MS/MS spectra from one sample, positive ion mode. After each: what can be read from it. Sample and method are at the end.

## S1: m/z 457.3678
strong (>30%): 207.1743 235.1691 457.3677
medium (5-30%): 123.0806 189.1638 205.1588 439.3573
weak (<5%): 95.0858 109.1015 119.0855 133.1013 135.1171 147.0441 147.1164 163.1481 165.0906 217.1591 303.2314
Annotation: Composition C30H49O3+; not identified further. Class: Prenol lipids. Estimated probability 1.00. It comes off at 5.2 min.
Fragment ions: 457.3677: C30H49O3+ precursor; 439.3573: C30H47O2+ (loss of H2O); 235.1691: C15H23O2+; 217.1591: C15H21O+; 207.1743: C14H23O+; 205.1588: C14H21O+; 189.1638: C14H21+; 133.1013: C10H13+; 123.0806: C8H11O+

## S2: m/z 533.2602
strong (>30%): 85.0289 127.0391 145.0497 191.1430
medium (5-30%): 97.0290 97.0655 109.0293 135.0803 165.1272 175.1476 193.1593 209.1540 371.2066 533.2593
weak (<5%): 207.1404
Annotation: Composition C25H41O12+; not identified further. Estimated probability 0.98. It comes off at 5.3 min.
Fragment ions: 533.2593: C25H41O12+ precursor; 371.2066: C19H31O7+ (loss of C6H10O5); 209.1540: C13H21O2+; 193.1593: C13H21O+; 191.1430: C13H19O+; 175.1476: C13H19+; 165.1272: C11H17O+; 145.0497: C6H9O4+; 135.0803: C9H11O+; 127.0391: C6H7O3+; 109.0293: C6H5O2+; 97.0655: C6H9O+; 97.0290: C5H5O2+; 85.0289: C4H5O2+

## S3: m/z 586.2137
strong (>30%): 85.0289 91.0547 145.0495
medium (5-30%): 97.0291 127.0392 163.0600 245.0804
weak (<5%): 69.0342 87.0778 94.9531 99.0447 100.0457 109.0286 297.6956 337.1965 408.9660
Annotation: C26H36NO14+; most likely C26H32O14 as [M+NH4]+. No structure assigned. Estimated probability 1.00. It comes off at 5.3 min.
Fragment ions: 245.0804: C14H13O4+; 163.0600: C6H11O5+; 145.0495: C6H9O4+; 127.0392: C6H7O3+; 97.0291: C5H5O2+; 91.0547: C7H7+; 85.0289: C4H5O2+

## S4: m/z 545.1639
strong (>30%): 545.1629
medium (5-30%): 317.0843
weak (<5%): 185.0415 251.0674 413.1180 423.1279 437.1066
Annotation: C25H30NaO12+; most likely C25H30O12 as [M+Na]+. No structure assigned. Class: Benzene and substituted derivatives. Estimated probability 1.00. It comes off at 5.4 min.
Fragment ions: 545.1629: C25H30NaO12+ precursor; 317.0843: C11H18NaO9+; 251.0674: C14H12NaO3+

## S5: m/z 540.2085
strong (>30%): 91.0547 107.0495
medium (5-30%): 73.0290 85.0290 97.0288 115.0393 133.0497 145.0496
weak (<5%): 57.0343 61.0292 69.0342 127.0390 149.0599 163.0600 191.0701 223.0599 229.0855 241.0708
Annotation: C25H34NO12+; most likely C25H30O12 as [M+NH4]+. No structure assigned. Estimated probability 0.99. It comes off at 5.4 min.
Fragment ions: 145.0496: C6H9O4+; 133.0497: C5H9O4+; 127.0390: C6H7O3+; 115.0393: C5H7O3+; 107.0495: C7H7O+; 97.0288: C5H5O2+; 91.0547: C7H7+; 85.0290: C4H5O2+; 73.0290: C3H5O2+

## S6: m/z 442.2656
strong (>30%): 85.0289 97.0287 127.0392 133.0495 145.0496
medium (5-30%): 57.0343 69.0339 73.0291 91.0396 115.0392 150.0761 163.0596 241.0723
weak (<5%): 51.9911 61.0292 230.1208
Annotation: Putatively 2-octoxy-6-[[(2S,3R,4S,5R)-3,4,5-trihydroxyoxan-2-yl]oxymethyl]oxane-3,4,5-triol (C19H36O10, [M+NH4]+): CCCCCCCCOC1OC(COC2OCC(O)C(O)C2O)C(O)C(O)C1O A positional isomer or stereoisomer could give the same spectrum. (Lipids and lipid-like molecules > Fatty Acyls). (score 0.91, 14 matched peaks). It comes off at 5.5 min.
Fragment ions: 163.0596: C6H11O5+; 150.0761: C5H12NO4+; 145.0496: C6H9O4+; 133.0495: C5H9O4+; 127.0392: C6H7O3+; 115.0392: C5H7O3+; 97.0287: C5H5O2+; 91.0396: C3H7O3+; 85.0289: C4H5O2+; 73.0291: C3H5O2+; 69.0339: C4H5O+; 61.0292: C2H5O2+; 57.0343: C3H5O+

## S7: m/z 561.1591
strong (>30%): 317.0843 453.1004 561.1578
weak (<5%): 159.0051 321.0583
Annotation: C25H30NaO13+; most likely C25H30O13 as [M+Na]+. No structure assigned. Estimated probability 1.00. It comes off at 5.5 min.
Fragment ions: 561.1578: C25H30NaO13+ precursor; 453.1004: C18H22NaO12+ (loss of C7H8O); 317.0843: C11H18NaO9+

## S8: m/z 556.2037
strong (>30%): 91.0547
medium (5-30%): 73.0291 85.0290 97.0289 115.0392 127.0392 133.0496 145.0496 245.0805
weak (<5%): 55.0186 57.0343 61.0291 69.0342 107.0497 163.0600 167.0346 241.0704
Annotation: C25H34NO13+; most likely C25H30O13 as [M+NH4]+. No structure assigned. Estimated probability 1.00. It comes off at 5.5 min.
Fragment ions: 245.0805: C14H13O4+; 145.0496: C6H9O4+; 133.0496: C5H9O4+; 127.0392: C6H7O3+; 115.0392: C5H7O3+; 97.0289: C5H5O2+; 91.0547: C7H7+; 85.0290: C4H5O2+; 73.0291: C3H5O2+
Chance of each structure for C25H30O13 [M+NH4]+: O=C(OCc1ccccc1)c1cc(O)ccc1OC1OC(COC2OCC(O)C(O)C2O)C(O)C(O)C1O (in silico) 0.08; O=C(OCc1ccccc1)c1c(O)cccc1OC1OC(COC2OCC(O)C(O)C2O)C(O)C(O)C1O (in silico) 0.05; O=C(OCc1ccccc1)c1ccc(OC2OC(COC3OCC(O)C(O)C3O)C(O)C(O)C2O)cc1O 0.04; not listed 0.83

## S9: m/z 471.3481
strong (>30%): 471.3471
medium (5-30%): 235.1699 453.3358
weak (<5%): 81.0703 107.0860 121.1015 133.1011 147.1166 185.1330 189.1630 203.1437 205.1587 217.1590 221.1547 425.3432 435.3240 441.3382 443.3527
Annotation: Composition C30H47O4+; not identified further. Class: Prenol lipids. Estimated probability 1.00. It comes off at 5.8 min.
Fragment ions: 471.3471: C30H47O4+ precursor; 453.3358: C30H45O3+ (loss of H2O); 443.3527: C29H47O3+ (loss of CO); 235.1699: C15H23O2+; 221.1547: C14H21O2+; 217.1590: C15H21O+; 205.1587: C14H21O+; 203.1437: C14H19O+; 189.1630: C14H21+; 185.1330: C14H17+; 147.1166: C11H15+; 133.1011: C10H13+; 121.1015: C9H13+; 107.0860: C8H11+; 81.0703: C6H9+

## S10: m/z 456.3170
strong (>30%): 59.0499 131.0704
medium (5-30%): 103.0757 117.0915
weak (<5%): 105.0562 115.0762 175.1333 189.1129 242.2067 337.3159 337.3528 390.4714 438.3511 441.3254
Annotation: C21H46NO9+; most likely C21H42O9 as [M+NH4]+. No structure assigned. Class: Organooxygen compounds. Estimated probability 0.99. It comes off at 6.3 min.
Fragment ions: 189.1129: C9H17O4+; 131.0704: C6H11O3+; 117.0915: C6H13O2+; 115.0762: C6H11O2+; 103.0757: C5H11O2+; 59.0499: C3H7O+
Chance of each structure for C21H42O9 [M+NH4]+: CC(O)COC(C)COC(C)COC(C)COC(C)COC(C)COC(C)C(=O)O (in silico) 0.15; CC(O)COC(C)COC(C)COC(C)COC(C)COC(C)COCCC(=O)O 0.05; not listed 0.80

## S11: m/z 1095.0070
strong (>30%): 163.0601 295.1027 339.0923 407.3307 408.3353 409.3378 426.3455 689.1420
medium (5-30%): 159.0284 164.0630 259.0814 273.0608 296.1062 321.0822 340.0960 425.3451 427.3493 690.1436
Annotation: Unassigned. It comes off at 6.4 min.

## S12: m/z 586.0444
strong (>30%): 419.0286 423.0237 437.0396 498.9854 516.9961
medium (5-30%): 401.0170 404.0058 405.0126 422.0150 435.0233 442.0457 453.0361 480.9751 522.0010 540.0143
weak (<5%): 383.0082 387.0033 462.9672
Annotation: No annotation. It comes off at 6.6 min.

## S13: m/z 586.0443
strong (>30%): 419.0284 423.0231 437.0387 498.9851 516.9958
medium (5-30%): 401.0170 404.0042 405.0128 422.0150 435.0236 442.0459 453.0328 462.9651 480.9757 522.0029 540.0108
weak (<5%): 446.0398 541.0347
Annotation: Unknown. It comes off at 6.6 min.

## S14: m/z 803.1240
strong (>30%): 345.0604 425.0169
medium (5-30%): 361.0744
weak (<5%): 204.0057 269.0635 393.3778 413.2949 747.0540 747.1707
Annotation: No annotation. It comes off at 6.7 min.

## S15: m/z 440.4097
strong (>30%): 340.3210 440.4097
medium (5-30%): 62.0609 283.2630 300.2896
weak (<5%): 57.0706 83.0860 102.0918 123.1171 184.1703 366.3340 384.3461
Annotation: C27H54NO3+; most likely C27H53NO3 as [M+H]+. No structure assigned. Class: Fatty Acyls. Estimated probability 0.97. It comes off at 7.5 min.
Fragment ions: 440.4097: C27H54NO3+ precursor; 340.3210: C21H42NO2+ (loss of C6H12O); 300.2896: C18H38NO2+ (loss of C9H16O); 283.2630: C18H35O2+ (loss of C9H19NO); 102.0918: C5H12NO+; 62.0609: C2H8NO+
Chance of each structure for C27H53NO3 [M+H]+: CCCCCCCCCCCCCCCC(=O)OCCN1C(C)(C)CC(O)CC1(C)C (in silico) 0.20; not listed 0.80

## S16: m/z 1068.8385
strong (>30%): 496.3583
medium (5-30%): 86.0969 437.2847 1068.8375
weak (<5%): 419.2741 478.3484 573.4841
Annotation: Not annotated. It comes off at 7.7 min.

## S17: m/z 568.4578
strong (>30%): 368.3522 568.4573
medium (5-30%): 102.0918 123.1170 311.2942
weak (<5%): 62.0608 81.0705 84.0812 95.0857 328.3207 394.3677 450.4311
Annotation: Composition C33H62NO6+; not identified further. Class: Fatty Acyls. Estimated probability 0.99. It comes off at 7.8 min.
Fragment ions: 568.4573: C33H62NO6+ precursor; 394.3677: C25H48NO2+ (loss of C8H14O4); 368.3522: C23H46NO2+; 311.2942: C20H39O2+; 123.1170: C9H15+; 102.0918: C5H12NO+; 81.0705: C6H9+

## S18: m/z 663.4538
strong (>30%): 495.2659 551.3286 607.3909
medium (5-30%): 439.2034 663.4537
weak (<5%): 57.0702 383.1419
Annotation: Putatively Tris(2,4-di-tert-butylphenyl)phosphate (C42H63O4P, [M+H]+): CC(C)(C)c1ccc(OP(=O)(Oc2ccc(C(C)(C)C)cc2C(C)(C)C)Oc2ccc(C(C)(C)C)cc2C(C)(C)C)c(C(C)(C)C)c1. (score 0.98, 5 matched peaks). It comes off at 8.1 min.
Fragment ions: 663.4537: C42H64O4P+ precursor; 607.3909: C38H56O4P+ (loss of C4H8); 551.3286: C34H48O4P+ (loss of C8H16); 495.2659: C30H40O4P+ (loss of C12H24); 439.2034: C26H32O4P+; 383.1419: C22H24O4P+

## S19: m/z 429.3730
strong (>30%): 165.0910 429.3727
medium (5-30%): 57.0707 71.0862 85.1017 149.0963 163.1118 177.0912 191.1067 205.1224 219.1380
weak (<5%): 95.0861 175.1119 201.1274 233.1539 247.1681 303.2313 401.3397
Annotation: Composition C29H49O2+; not identified further. Class: Prenol lipids. Estimated probability 0.99. It comes off at 8.4 min.
Fragment ions: 429.3727: C29H49O2+ precursor; 233.1539: C15H21O2+ (loss of C14H28); 219.1380: C14H19O2+; 205.1224: C13H17O2+; 191.1067: C12H15O2+; 177.0912: C11H13O2+; 175.1119: C12H15O+; 165.0910: C10H13O2+; 163.1118: C11H15O+; 149.0963: C10H13O+; 85.1017: C6H13+; 71.0862: C5H11+; 57.0707: C4H9+

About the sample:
Source: Neolitsea sericea
MS platform: Orbitrap Fusion
Study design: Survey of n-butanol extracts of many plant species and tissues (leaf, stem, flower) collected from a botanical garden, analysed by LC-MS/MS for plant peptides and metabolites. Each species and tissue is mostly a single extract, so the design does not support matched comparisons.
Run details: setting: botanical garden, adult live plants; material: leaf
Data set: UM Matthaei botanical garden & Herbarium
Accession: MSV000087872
